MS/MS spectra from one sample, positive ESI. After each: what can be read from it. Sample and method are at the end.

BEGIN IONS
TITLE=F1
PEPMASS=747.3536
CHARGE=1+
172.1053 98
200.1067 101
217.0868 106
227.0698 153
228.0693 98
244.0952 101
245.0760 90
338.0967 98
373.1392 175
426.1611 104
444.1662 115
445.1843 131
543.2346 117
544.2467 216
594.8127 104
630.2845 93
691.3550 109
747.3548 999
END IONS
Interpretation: Best formula C37H44F2N10O5 as [M+H]+; not identified further. Retention time: 113 s.
Assigned peaks: 747.3548 = C37H45F2N10O5+ (precursor) | 691.3550 = C36H45F2N8O4+ | 630.2845 = C33H37FN7O5+ | 228.0693 = C8H8F2N5O+

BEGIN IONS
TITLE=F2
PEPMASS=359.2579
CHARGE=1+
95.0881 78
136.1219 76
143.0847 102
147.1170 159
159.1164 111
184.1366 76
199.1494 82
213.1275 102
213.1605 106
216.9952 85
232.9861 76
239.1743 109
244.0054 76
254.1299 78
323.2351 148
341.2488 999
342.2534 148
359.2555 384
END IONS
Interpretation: The ion is C23H35O3+. (p = 0.99). Retention time: 284 s.
Assigned peaks: 359.2555 = C23H35O3+ (precursor) | 341.2488 = C23H33O2+ | 213.1275 = C15H17O+ | 159.1164 = C12H15+ | 147.1170 = C11H15+ | 143.0847 = C11H11+
Chance of each structure for C23H38O5 [M+H-2H2O]+: 0.23 Norcholic acid, CC(CC(=O)O)C1CCC2C3C(O)CC4CC(O)CCC4(C)C3CC(O)C12C | 0.77 something else

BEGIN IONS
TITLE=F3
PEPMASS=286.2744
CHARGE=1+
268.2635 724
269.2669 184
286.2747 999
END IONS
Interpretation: Ion C17H36NO2+, likely [M+H]+ of C17H35NO2; structure open. (p = 0.91). Retention time: 358 s.
Assigned peaks: 286.2747 = C17H36NO2+ (precursor) | 268.2635 = C17H34NO+

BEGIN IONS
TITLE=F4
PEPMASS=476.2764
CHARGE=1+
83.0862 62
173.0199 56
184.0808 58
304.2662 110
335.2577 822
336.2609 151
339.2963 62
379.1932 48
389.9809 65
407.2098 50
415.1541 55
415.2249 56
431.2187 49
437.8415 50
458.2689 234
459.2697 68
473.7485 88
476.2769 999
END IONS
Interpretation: Level 3: LPE 18:3 | C23H42NO7P | [M+H]+. Retention time: 387 s.
Assigned peaks: 476.2769 = C23H43NO7P+ (precursor) | 431.2187 = C21H36O7P+ | 415.2249 = C21H36O6P+ | 335.2577 = C21H35O3+ | 83.0862 = C6H11+

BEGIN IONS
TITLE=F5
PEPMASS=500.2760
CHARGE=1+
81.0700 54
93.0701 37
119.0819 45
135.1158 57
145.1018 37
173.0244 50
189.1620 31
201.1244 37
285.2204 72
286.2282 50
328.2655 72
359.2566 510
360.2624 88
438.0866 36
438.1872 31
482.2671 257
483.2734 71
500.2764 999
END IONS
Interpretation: lysophosphatidylethanolamine; LPE 20:5; C25H42NO7P; [M+H]+. Double-bond position and branching are not determined. Retention time: 388 s.
Assigned peaks: 500.2764 = C25H43NO7P+ (precursor) | 482.2671 = C25H41NO6P+ | 285.2204 = C20H29O+ | 145.1018 = C11H13+ | 93.0701 = C7H9+ | 81.0700 = C6H9+

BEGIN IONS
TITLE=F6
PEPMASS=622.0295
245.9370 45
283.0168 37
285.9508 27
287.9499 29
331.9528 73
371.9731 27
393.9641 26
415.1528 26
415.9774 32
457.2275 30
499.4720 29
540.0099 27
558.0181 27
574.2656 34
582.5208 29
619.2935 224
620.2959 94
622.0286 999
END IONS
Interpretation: Unknown. Retention time: 402 s.

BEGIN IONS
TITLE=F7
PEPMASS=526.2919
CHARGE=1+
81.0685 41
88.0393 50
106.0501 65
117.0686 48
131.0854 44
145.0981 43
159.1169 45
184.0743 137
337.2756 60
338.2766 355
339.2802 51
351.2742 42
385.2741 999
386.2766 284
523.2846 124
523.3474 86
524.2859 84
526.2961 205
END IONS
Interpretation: The ion is C27H45NO7P+. Likely class: Glycerophospholipids. (p = 1.00). Retention time: 408 s.
Assigned peaks: 526.2961 = C27H45NO7P+ (precursor) | 385.2741 = C25H37O3+ | 184.0743 = C5H15NO4P+ | 159.1169 = C12H15+ | 131.0854 = C10H11+ | 106.0501 = C3H8NO3+ | 88.0393 = C3H6NO2+

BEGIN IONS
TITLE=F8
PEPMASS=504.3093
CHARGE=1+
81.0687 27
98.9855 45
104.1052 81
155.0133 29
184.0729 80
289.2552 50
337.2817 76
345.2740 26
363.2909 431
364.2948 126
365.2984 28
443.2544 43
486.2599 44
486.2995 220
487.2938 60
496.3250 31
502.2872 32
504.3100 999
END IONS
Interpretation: The ion is C25H47NO7P+. (p = 0.97). Retention time: 432 s.
Assigned peaks: 504.3100 = C25H47NO7P+ (precursor) | 486.2995 = C25H45NO6P+ | 443.2544 = C23H40O6P+ | 363.2909 = C23H39O3+ | 184.0729 = C5H15NO4P+

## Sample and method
Sample origin: Mus musculus
Mass spectrometer: Bruker impact HD (Q-TOF)
Preparation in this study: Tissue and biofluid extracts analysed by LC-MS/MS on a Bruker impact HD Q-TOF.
Sample metadata: time: embryonic day 17.5; material: maternal small intestine; treatment: poly(I:C) (maternal immune stimulation)
Study: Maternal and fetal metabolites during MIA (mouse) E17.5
